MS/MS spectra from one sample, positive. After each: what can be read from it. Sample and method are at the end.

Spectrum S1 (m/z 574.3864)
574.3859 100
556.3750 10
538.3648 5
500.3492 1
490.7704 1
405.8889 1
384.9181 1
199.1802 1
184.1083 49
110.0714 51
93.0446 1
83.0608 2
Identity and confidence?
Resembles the [M+H]+ spectrum of His-bMCA (CC(CCC(=O)NC(Cc1c[nH]cn1)C(=O)O)C1CCC2C3C(O)C(O)C4CC(O)CCC4(C)C3CCC12C, m/z 546.3538); the precursor differs by +C2H4. 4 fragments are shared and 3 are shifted. So [M+H]+ of C32H51N3O6. RT = 3.2 min.
Peak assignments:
- 574.3859: C32H52N3O6+ (precursor)
- 556.3750: C32H50N3O5+
- 538.3648: C32H48N3O4+
- 500.3492: C29H46N3O4+
- 184.1083: C8H14N3O2+
- 110.0714: C5H8N3+
- 93.0446: C5H5N2+
- 83.0608: C4H7N2+

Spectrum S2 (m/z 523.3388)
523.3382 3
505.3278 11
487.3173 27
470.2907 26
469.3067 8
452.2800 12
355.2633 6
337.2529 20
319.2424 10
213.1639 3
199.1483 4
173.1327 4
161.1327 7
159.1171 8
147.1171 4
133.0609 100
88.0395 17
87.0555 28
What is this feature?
Likely formula C28H46N2O7 ([M+H]+, ion C28H47N2O7+). (p = 0.98). RT = 3.2 min.
Peak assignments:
- 523.3382: C28H47N2O7+ (precursor)
- 505.3278: C28H45N2O6+
- 487.3173: C28H43N2O5+
- 470.2907: C28H40NO5+
- 469.3067: C28H41N2O4+
- 452.2800: C28H38NO4+
- 355.2633: C24H35O2+
- 161.1327: C12H17+
- 159.1171: C12H15+
- 133.0609: C4H9N2O3+
- 88.0395: C3H6NO2+
- 87.0555: C3H7N2O+

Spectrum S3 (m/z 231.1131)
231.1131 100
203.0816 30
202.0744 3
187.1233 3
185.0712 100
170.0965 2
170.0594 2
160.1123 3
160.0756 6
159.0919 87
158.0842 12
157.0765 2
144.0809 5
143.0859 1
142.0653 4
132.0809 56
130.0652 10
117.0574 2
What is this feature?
Composition C13H15N2O2+; not identified further. (p = 0.99). RT = 3.2 min.
Peak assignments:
- 231.1131: C13H15N2O2+ (precursor)
- 203.0816: C11H11N2O2+
- 185.0712: C11H9N2O+
- 160.0756: C10H10NO+
- 159.0919: C10H11N2+
- 158.0842: C10H10N2+•
- 144.0809: C10H10N+
- 142.0653: C10H8N+
- 132.0809: C9H10N+
- 130.0652: C9H8N+

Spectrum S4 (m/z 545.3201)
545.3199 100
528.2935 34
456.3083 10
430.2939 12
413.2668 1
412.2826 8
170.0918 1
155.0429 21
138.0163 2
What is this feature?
Likely formula C28H46N2O7 ([M+Na]+, ion C28H46N2NaO7+). (p = 0.99). RT = 3.2 min.
Peak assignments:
- 545.3199: C28H46N2NaO7+ (precursor)
- 528.2935: C28H43NNaO7+
- 456.3083: C26H43NNaO4+
- 412.2826: C24H39NNaO3+
- 155.0429: C4H8N2NaO3+
- 138.0163: C4H5NNaO3+

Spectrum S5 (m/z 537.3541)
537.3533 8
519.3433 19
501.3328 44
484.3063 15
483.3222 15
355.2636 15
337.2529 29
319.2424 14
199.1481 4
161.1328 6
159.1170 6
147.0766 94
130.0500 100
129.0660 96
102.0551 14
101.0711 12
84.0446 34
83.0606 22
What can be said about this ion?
Likely formula C29H48N2O7 ([M+H]+, ion C29H49N2O7+). (p = 0.95). RT = 3.2 min.
Peak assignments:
- 537.3533: C29H49N2O7+ (precursor)
- 519.3433: C29H47N2O6+
- 501.3328: C29H45N2O5+
- 484.3063: C29H42NO5+
- 483.3222: C29H43N2O4+
- 355.2636: C24H35O2+
- 199.1481: C15H19+
- 161.1328: C12H17+
- 159.1170: C12H15+
- 147.0766: C5H11N2O3+
- 130.0500: C5H8NO3+
- 129.0660: C5H9N2O2+
- 102.0551: C4H8NO2+
- 101.0711: C4H9N2O+
- 84.0446: C4H6NO+
- 83.0606: C4H7N2+

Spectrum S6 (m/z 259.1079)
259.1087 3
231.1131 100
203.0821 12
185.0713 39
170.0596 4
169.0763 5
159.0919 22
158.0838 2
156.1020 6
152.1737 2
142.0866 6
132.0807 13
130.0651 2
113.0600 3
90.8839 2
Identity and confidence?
Composition C14H15N2O3+; not identified further. (p = 0.94). RT = 3.2 min.
Peak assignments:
- 259.1087: C14H15N2O3+ (precursor)
- 231.1131: C13H15N2O2+
- 203.0821: C11H11N2O2+
- 185.0713: C11H9N2O+
- 170.0596: C11H8NO+
- 169.0763: C11H9N2+
- 159.0919: C10H11N2+
- 132.0807: C9H10N+

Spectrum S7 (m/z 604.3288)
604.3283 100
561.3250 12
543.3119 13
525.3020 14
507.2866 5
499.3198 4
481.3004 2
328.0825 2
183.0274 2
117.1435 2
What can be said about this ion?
Not annotated. RT = 3.3 min

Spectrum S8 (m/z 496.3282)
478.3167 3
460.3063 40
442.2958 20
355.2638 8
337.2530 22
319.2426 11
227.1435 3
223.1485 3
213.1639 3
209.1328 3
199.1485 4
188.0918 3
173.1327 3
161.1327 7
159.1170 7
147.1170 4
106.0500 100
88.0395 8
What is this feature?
Likely formula C27H45NO7 ([M+H]+, ion C27H46NO7+). Likely class: Steroids and steroid derivatives. (p = 0.99). RT = 3.3 min.
Peak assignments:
- 460.3063: C27H42NO5+
- 442.2958: C27H40NO4+
- 355.2638: C24H35O2+
- 337.2530: C24H33O+
- 319.2426: C24H31+
- 161.1327: C12H17+
- 159.1170: C12H15+
- 147.1170: C11H15+
- 106.0500: C3H8NO3+
- 88.0395: C3H6NO2+

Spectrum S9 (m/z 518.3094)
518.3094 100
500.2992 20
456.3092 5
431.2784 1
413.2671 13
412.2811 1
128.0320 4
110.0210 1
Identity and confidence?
[M+Na]+ of C27H45NO7: Ser-CA, CC(CCC(=O)NC(CO)C(=O)O)C1CCC2C3C(O)CC4CC(O)CCC4(C)C3CC(O)C12C, or an isomer much like it. (p = 0.91). RT = 3.3 min.
Peak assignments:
- 518.3094: C27H45NNaO7+ (precursor)
- 500.2992: C27H43NNaO6+
- 456.3092: C26H43NNaO4+
- 413.2671: C24H38NaO4+
- 128.0320: C3H7NNaO3+
Possible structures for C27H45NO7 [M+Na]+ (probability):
- Ser-CA, CC(CCC(=O)NC(CO)C(=O)O)C1CCC2C3C(O)CC4CC(O)CCC4(C)C3CC(O)C12C (27%)
- something else (73%)

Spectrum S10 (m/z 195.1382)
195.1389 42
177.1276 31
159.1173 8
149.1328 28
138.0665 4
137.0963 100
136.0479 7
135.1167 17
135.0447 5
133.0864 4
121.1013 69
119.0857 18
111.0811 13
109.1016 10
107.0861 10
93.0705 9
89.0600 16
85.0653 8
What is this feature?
Composition C12H19O2+; not identified further. (p = 1.00). RT = 3.4 min.
Peak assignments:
- 195.1389: C12H19O2+ (precursor)
- 177.1276: C12H17O+
- 159.1173: C12H15+
- 149.1328: C11H17+
- 137.0963: C9H13O+
- 135.1167: C10H15+
- 121.1013: C9H13+
- 119.0857: C9H11+
- 111.0811: C7H11O+
- 109.1016: C8H13+
- 107.0861: C8H11+
- 93.0705: C7H9+
- 85.0653: C5H9O+

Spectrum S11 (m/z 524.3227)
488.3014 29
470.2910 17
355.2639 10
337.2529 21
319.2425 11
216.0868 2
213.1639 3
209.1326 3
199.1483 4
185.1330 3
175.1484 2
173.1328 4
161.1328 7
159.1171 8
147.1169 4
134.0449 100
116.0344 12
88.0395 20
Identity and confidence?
Likely formula C28H45NO8 ([M+H]+, ion C28H46NO8+). (p = 0.99). RT = 3.4 min.
Peak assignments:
- 488.3014: C28H42NO6+
- 470.2910: C28H40NO5+
- 355.2639: C24H35O2+
- 161.1328: C12H17+
- 159.1171: C12H15+
- 147.1169: C11H15+
- 134.0449: C4H8NO4+
- 116.0344: C4H6NO3+
- 88.0395: C3H6NO2+

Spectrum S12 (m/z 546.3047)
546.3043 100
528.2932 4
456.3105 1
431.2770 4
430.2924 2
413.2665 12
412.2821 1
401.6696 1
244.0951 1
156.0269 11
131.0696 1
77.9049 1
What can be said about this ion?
[M+Na]+ of C28H45NO8: Asp-CA, CC(CCC(=O)NC(CC(=O)O)C(=O)O)C1CCC2C3C(O)CC4CC(O)CCC4(C)C3CC(O)C12C, or an isomer much like it. Likely class: Steroids and steroid derivatives. (p = 0.99). RT = 3.4 min.
Peak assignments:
- 546.3043: C28H45NNaO8+ (precursor)
- 528.2932: C28H43NNaO7+
- 431.2770: C24H40NaO5+
- 430.2924: C24H41NNaO4+
- 413.2665: C24H38NaO4+
- 412.2821: C24H39NNaO3+
- 244.0951: C12H15NNaO3+
- 156.0269: C4H7NNaO4+
- 131.0696: C6H11O3+

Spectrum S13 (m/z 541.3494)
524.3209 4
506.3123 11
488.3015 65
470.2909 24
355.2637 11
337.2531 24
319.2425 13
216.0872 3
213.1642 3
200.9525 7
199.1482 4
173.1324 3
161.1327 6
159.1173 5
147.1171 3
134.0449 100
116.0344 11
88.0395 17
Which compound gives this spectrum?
Likely formula C28H45NO8 ([M+NH4]+, ion C28H49N2O8+). (p = 0.99). RT = 3.4 min.
Peak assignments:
- 524.3209: C28H46NO8+
- 506.3123: C28H44NO7+
- 488.3015: C28H42NO6+
- 470.2909: C28H40NO5+
- 161.1327: C12H17+
- 159.1173: C12H15+
- 134.0449: C4H8NO4+
- 116.0344: C4H6NO3+
- 88.0395: C3H6NO2+
Possible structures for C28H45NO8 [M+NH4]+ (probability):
- Asp-CA, CC(CCC(=O)NC(CC(=O)O)C(=O)O)C1CCC2C3C(O)CC4CC(O)CCC4(C)C3CC(O)C12C (27%)
- Asp-bMCA, CC(CCC(=O)NC(CC(=O)O)C(=O)O)C1CCC2C3C(O)C(O)C4CC(O)CCC4(C)C3CCC12C (in silico) (10%)
- something else (63%)

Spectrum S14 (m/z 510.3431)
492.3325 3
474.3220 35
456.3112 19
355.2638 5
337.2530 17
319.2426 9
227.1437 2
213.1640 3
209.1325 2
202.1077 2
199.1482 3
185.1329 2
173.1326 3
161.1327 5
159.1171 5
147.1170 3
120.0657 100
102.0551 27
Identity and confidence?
Likely formula C28H47NO7 ([M+H]+, ion C28H48NO7+). (p = 0.96). RT = 3.5 min.
Peak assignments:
- 474.3220: C28H44NO5+
- 456.3112: C28H42NO4+
- 161.1327: C12H17+
- 159.1171: C12H15+
- 120.0657: C4H10NO3+
- 102.0551: C4H8NO2+
Possible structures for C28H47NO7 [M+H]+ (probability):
- Thr-bMCA, CC(O)C(NC(=O)CCC(C)C1CCC2C3C(O)C(O)C4CC(O)CCC4(C)C3CCC12C)C(=O)O (in silico) (4%)
- Thr-CA, CC(O)C(NC(=O)CCC(C)C1CCC2C3C(O)CC4CC(O)CCC4(C)C3CC(O)C12C)C(=O)O (3%)
- CC(CCC(=O)NC(CCO)C(=O)O)C1CCC2C3C(O)C(O)C4CC(O)CCC4(C)C3CCC12C (in silico) (3%)
- something else (90%)

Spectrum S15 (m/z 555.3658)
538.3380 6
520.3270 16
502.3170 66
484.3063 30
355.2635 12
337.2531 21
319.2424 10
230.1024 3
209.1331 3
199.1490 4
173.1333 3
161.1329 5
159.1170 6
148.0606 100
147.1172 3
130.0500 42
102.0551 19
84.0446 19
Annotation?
Likely formula C29H47NO8 ([M+NH4]+, ion C29H51N2O8+). (p = 0.95). RT = 3.5 min.
Peak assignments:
- 538.3380: C29H48NO8+
- 520.3270: C29H46NO7+
- 502.3170: C29H44NO6+
- 484.3063: C29H42NO5+
- 161.1329: C12H17+
- 159.1170: C12H15+
- 148.0606: C5H10NO4+
- 130.0500: C5H8NO3+
- 102.0551: C4H8NO2+
- 84.0446: C4H6NO+
Possible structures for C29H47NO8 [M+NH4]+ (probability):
- Glu-CA, CC(CCC(=O)NC(CCC(=O)O)C(=O)O)C1CCC2C3C(O)CC4CC(O)CCC4(C)C3CC(O)C12C (28%)
- Glu-aMCA, CC(CCC(=O)NC(CCC(=O)O)C(=O)O)C1CCC2C3C(O)C(O)C4CC(O)CCC4(C)C3CCC12C (in silico) (12%)
- something else (60%)

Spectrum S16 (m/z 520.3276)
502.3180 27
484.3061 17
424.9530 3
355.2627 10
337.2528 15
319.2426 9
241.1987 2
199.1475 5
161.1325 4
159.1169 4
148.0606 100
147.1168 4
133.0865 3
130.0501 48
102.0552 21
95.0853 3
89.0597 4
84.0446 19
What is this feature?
Composition C29H46NO7+; not identified further. Likely class: Steroids and steroid derivatives. (p = 1.00) Co-elutes with S15, which gives this ion as a fragment: possibly formed in the source. RT = 3.5 min.
Peak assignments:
- 502.3180: C29H44NO6+
- 484.3061: C29H42NO5+
- 355.2627: C24H35O2+
- 337.2528: C24H33O+
- 199.1475: C15H19+
- 161.1325: C12H17+
- 159.1169: C12H15+
- 148.0606: C5H10NO4+
- 130.0501: C5H8NO3+
- 102.0552: C4H8NO2+
- 84.0446: C4H6NO+

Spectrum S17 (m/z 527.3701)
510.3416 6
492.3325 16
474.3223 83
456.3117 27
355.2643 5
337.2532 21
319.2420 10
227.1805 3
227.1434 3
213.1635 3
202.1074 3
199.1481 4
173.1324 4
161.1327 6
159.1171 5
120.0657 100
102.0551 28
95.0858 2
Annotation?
Likely formula C28H47NO7 ([M+NH4]+, ion C28H51N2O7+). (p = 0.98). RT = 3.5 min.
Peak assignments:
- 510.3416: C28H48NO7+
- 492.3325: C28H46NO6+
- 474.3223: C28H44NO5+
- 456.3117: C28H42NO4+
- 161.1327: C12H17+
- 159.1171: C12H15+
- 120.0657: C4H10NO3+
- 102.0551: C4H8NO2+
Possible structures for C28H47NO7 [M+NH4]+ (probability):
- Thr-CA, CC(O)C(NC(=O)CCC(C)C1CCC2C3C(O)CC4CC(O)CCC4(C)C3CC(O)C12C)C(=O)O (18%)
- Thr-bMCA, CC(O)C(NC(=O)CCC(C)C1CCC2C3C(O)C(O)C4CC(O)CCC4(C)C3CCC12C)C(=O)O (in silico) (10%)
- something else (72%)

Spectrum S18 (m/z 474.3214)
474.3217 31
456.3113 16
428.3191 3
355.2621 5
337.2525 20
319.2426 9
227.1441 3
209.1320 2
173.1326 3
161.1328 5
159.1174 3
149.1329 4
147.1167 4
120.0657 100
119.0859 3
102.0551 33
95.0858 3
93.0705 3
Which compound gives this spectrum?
Composition C28H44NO5+; not identified further. (p = 1.00). RT = 3.5 min.
Peak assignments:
- 474.3217: C28H44NO5+ (precursor)
- 456.3113: C28H42NO4+
- 337.2525: C24H33O+
- 161.1328: C12H17+
- 120.0657: C4H10NO3+
- 102.0551: C4H8NO2+

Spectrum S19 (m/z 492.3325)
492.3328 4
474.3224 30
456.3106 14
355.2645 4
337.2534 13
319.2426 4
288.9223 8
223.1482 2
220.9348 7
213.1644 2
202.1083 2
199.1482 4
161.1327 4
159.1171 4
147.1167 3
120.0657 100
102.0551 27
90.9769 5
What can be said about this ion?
Composition C28H46NO6+; not identified further. (p = 1.00). RT = 3.5 min.
Peak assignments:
- 492.3328: C28H46NO6+ (precursor)
- 474.3224: C28H44NO5+
- 456.3106: C28H42NO4+
- 355.2645: C24H35O2+
- 120.0657: C4H10NO3+
- 102.0551: C4H8NO2+

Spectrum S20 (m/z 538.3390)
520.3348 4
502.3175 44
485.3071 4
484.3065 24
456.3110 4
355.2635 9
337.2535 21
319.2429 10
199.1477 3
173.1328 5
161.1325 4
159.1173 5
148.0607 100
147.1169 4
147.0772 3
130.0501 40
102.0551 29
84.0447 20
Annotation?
Likely formula C29H47NO8 ([M+H]+, ion C29H48NO8+). Likely class: Steroids and steroid derivatives. (p = 0.96). RT = 3.5 min.
Peak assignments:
- 502.3175: C29H44NO6+
- 484.3065: C29H42NO5+
- 355.2635: C24H35O2+
- 173.1328: C13H17+
- 161.1325: C12H17+
- 159.1173: C12H15+
- 148.0607: C5H10NO4+
- 147.1169: C11H15+
- 130.0501: C5H8NO3+
- 102.0551: C4H8NO2+
- 84.0447: C4H6NO+

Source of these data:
Mass spectrometer: Q Exactive
Preparation in this study: Bile acids coupled to amino acids using ethyl chloroformate and triethylamine with NaHCO3 or NaOH; mixtures analysed by positive mode LC-MS/MS on a Q Exactive.
Study design: Synthetic mixtures of conjugated bile acids were made by coupling eight bile acids with 22 amino acids. MS/MS spectra were acquired as reference standards for reverse metabolomics searches of public data.
Material: synthetic conjugated bile acid mixture (bile acids CA, CDCA, DCA, HDCA, UDCA, aMCA, bMCA, gMCA with amino acids)
Method: Q Exactive, positive mode LC-MS/MS
Run type: standard
Data set: Synthetic Conjugated Bile Acid Mixtures qexactive
Accession: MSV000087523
